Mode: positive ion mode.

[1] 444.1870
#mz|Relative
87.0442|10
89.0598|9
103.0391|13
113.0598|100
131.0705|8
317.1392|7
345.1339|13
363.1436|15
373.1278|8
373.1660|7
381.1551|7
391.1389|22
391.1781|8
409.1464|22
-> C20H30NO10+; most likely C20H26O10 as [M+NH4]+. No structure assigned. Retention 4.3 min.
Peak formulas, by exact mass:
- 87.0442 = C4H7O2+
- 89.0598 = C4H9O2+
- 103.0391 = C4H7O3+
- 113.0598 = C6H9O2+
- 131.0705 = C6H11O3+
- 317.1392 = C18H21O5+
- 345.1339 = C19H21O6+ loss of CH9NO4
- 363.1436 = C19H23O7+ loss of CH7NO3
- 373.1278 = C20H21O7+ loss of H9NO3
- 381.1551 = C19H25O8+ loss of CH5NO2
- 391.1389 = C20H23O8+ loss of 2 H2O + NH3

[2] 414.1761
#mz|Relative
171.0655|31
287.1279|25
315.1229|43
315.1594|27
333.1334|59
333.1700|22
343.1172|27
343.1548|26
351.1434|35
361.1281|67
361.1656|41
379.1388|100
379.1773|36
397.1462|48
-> C19H28NO9+; most likely C19H24O9 as [M+NH4]+. No structure assigned. Retention 4.3 min.
Peak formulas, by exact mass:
- 171.0655 = C8H11O4+
- 287.1279 = C17H19O4+
- 315.1229 = C18H19O5+ loss of CH9NO4
- 333.1334 = C18H21O6+ loss of CH7NO3
- 343.1172 = C19H19O6+ loss of H9NO3
- 351.1434 = C18H23O7+ loss of CH5NO2
- 361.1281 = C19H21O7+ loss of 2 H2O + NH3
- 379.1388 = C19H23O8+ loss of H2O + NH3

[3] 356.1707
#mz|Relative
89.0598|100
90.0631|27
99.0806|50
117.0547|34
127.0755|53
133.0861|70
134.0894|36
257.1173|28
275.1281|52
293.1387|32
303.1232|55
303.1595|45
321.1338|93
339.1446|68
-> The ion is C17H26NO7+. Retention 4.3 min.
Peak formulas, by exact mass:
- 89.0598 = C4H9O2+
- 99.0806 = C6H11O+
- 117.0547 = C5H9O3+
- 127.0755 = C7H11O2+
- 257.1173 = C16H17O3+ loss of CH9NO4
- 275.1281 = C16H19O4+ loss of CH7NO3
- 293.1387 = C16H21O5+ loss of CH5NO2
- 303.1232 = C17H19O5+ loss of 2 H2O + NH3
- 321.1338 = C17H21O6+ loss of H2O + NH3
- 339.1446 = C17H23O7+ loss of NH3

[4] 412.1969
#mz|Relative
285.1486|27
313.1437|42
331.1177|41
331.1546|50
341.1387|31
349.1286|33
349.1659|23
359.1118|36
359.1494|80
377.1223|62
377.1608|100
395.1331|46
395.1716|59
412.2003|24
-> C20H30NO8+; most likely C20H26O8 as [M+NH4]+. No structure assigned. Retention 4.3 min.
Peak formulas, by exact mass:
- 285.1486 = C18H21O3+
- 313.1437 = C19H21O4+ loss of CH9NO4
- 331.1177 = C18H19O6+ loss of C2H11NO2
- 331.1546 = C19H23O5+ loss of CH7NO3
- 341.1387 = C20H21O5+ loss of H9NO3
- 349.1286 = C18H21O7+ loss of C2H9NO
- 349.1659 = C19H25O6+ loss of CH5NO2
- 359.1494 = C20H23O6+ loss of 2 H2O + NH3
- 377.1608 = C20H25O7+ loss of H2O + NH3
- 395.1716 = C20H27O8+ loss of NH3
- 412.2003 = C20H30NO8+ (precursor)

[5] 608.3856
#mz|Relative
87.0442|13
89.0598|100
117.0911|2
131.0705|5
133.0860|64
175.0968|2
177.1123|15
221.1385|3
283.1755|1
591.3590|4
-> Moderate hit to HO-PEG13-OH, OCCOCCOCCOCCOCCOCCOCCOCCOCCOCCOCCOCCOCCO; C26H54O14 as [M+NH4]+. The formula is firmer than the structure. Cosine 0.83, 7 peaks. Retention 4.4 min.
Peak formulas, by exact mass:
- 87.0442 = C4H7O2+
- 89.0598 = C4H9O2+
- 117.0911 = C6H13O2+
- 177.1123 = C8H17O4+
- 221.1385 = C10H21O5+

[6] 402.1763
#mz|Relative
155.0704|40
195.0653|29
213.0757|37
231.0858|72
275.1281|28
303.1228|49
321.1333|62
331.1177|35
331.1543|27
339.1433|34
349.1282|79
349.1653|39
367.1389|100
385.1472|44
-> C18H28NO9+; most likely C18H24O9 as [M+NH4]+. No structure assigned. Retention 4.3 min.
Peak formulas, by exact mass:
- 155.0704 = C8H11O3+
- 195.0653 = C10H11O4+
- 213.0757 = C10H13O5+
- 231.0858 = C10H15O6+
- 275.1281 = C16H19O4+
- 303.1228 = C17H19O5+ loss of CH9NO4
- 321.1333 = C17H21O6+ loss of CH7NO3
- 331.1177 = C18H19O6+ loss of H9NO3
- 339.1433 = C17H23O7+ loss of CH5NO2
- 349.1282 = C18H21O7+ loss of 2 H2O + NH3
- 367.1389 = C18H23O8+ loss of H2O + NH3

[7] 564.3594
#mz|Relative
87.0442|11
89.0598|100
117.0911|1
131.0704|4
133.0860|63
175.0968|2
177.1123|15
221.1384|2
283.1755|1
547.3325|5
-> dodecaethylene glycol, C24H50O13, [M+NH4]+, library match (level 2). SMILES OCCOCCOCCOCCOCCOCCOCCOCCOCCOCCOCCOCCO. Belongs to Organic oxygen compounds / Organooxygen compounds. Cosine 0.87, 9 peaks. Retention 4.3 min.
Peak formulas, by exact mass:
- 87.0442 = C4H7O2+
- 89.0598 = C4H9O2+ (piece *CCOCCO)
- 117.0911 = C6H13O2+
- 131.0704 = C6H11O3+
- 175.0968 = C8H15O4+
- 177.1123 = C8H17O4+ (piece *CCOCCOCCOCCO)
- 221.1384 = C10H21O5+ (piece *CCOCCOCCOCCOCCO)
- 547.3325 = C24H51O13+ loss of NH3

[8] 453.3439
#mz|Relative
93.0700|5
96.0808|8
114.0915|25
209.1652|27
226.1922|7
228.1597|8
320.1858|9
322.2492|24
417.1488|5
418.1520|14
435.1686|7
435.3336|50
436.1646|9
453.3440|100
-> The ion is C24H45N4O4+. Likely class: Lactams. Retention 4.3 min.
Peak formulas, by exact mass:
- 93.0700 = C7H9+
- 96.0808 = C6H10N+
- 114.0915 = C6H12NO+
- 209.1652 = C12H21N2O+
- 226.1922 = C12H24N3O+
- 228.1597 = C12H22NO3+
- 322.2492 = C18H32N3O2+
- 435.3336 = C24H43N4O3+ loss of H2O
- 453.3440 = C24H45N4O4+ (precursor)

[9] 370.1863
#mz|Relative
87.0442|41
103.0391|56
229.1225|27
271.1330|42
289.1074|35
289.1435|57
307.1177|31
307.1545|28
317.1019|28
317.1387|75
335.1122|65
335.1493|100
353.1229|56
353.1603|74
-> C18H28NO7+; most likely C18H24O7 as [M+NH4]+. No structure assigned. Retention 4.3 min.
Peak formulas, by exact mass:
- 87.0442 = C4H7O2+
- 103.0391 = C4H7O3+
- 229.1225 = C15H17O2+
- 271.1330 = C17H19O3+ loss of CH9NO4
- 289.1074 = C16H17O5+ loss of C2H11NO2
- 289.1435 = C17H21O4+ loss of CH7NO3
- 307.1177 = C16H19O6+ loss of C2H9NO
- 307.1545 = C17H23O5+ loss of CH5NO2
- 317.1387 = C18H21O5+ loss of 2 H2O + NH3
- 335.1493 = C18H23O6+ loss of H2O + NH3
- 353.1603 = C18H25O7+ loss of NH3

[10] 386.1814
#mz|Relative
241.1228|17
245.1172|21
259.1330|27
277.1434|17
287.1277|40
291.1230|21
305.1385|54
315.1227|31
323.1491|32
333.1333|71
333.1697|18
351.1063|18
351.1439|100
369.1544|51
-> C18H28NO8+; most likely C18H24O8 as [M+NH4]+. No structure assigned. Retention 4.4 min.
Peak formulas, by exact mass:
- 241.1228 = C16H17O2+
- 245.1172 = C15H17O3+
- 259.1330 = C16H19O3+
- 277.1434 = C16H21O4+
- 287.1277 = C17H19O4+ loss of CH9NO4
- 291.1230 = C16H19O5+ loss of C2H9NO3
- 305.1385 = C17H21O5+ loss of CH7NO3
- 315.1227 = C18H19O5+ loss of H9NO3
- 323.1491 = C17H23O6+ loss of CH5NO2
- 333.1333 = C18H21O6+ loss of 2 H2O + NH3
- 351.1439 = C18H23O7+ loss of H2O + NH3
- 369.1544 = C18H25O8+ loss of NH3

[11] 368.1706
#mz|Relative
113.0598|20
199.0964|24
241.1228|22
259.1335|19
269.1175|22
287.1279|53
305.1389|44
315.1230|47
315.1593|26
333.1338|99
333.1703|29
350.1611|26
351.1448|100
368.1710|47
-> The ion is C18H26NO7+. Retention 4.3 min.
Peak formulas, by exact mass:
- 113.0598 = C6H9O2+
- 199.0964 = C10H15O4+
- 241.1228 = C16H17O2+
- 259.1335 = C16H19O3+
- 269.1175 = C17H17O3+ loss of CH9NO4
- 287.1279 = C17H19O4+ loss of CH7NO3
- 305.1389 = C17H21O5+ loss of CH5NO2
- 315.1230 = C18H19O5+ loss of 2 H2O + NH3
- 333.1338 = C18H21O6+ loss of H2O + NH3
- 350.1611 = C18H24NO6+ loss of H2O
- 351.1448 = C18H23O7+ loss of NH3
- 368.1710 = C18H26NO7+ (precursor)

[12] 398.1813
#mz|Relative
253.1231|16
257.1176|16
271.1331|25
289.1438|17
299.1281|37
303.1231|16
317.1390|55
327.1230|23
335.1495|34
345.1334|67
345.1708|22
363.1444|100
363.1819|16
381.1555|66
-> C19H28NO8+; most likely C19H24O8 as [M+NH4]+. No structure assigned. Retention 4.3 min.
Peak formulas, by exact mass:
- 253.1231 = C17H17O2+
- 257.1176 = C16H17O3+
- 271.1331 = C17H19O3+
- 289.1438 = C17H21O4+
- 299.1281 = C18H19O4+ loss of CH9NO4
- 303.1231 = C17H19O5+ loss of C2H9NO3
- 317.1390 = C18H21O5+ loss of CH7NO3
- 327.1230 = C19H19O5+ loss of H9NO3
- 335.1495 = C18H23O6+ loss of CH5NO2
- 345.1334 = C19H21O6+ loss of 2 H2O + NH3
- 363.1444 = C19H23O7+ loss of H2O + NH3
- 381.1555 = C19H25O8+ loss of NH3

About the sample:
Source given for the study: Ocean Environmental Samples
Instrument: Q Exactive
Method: Q Exactive
Title: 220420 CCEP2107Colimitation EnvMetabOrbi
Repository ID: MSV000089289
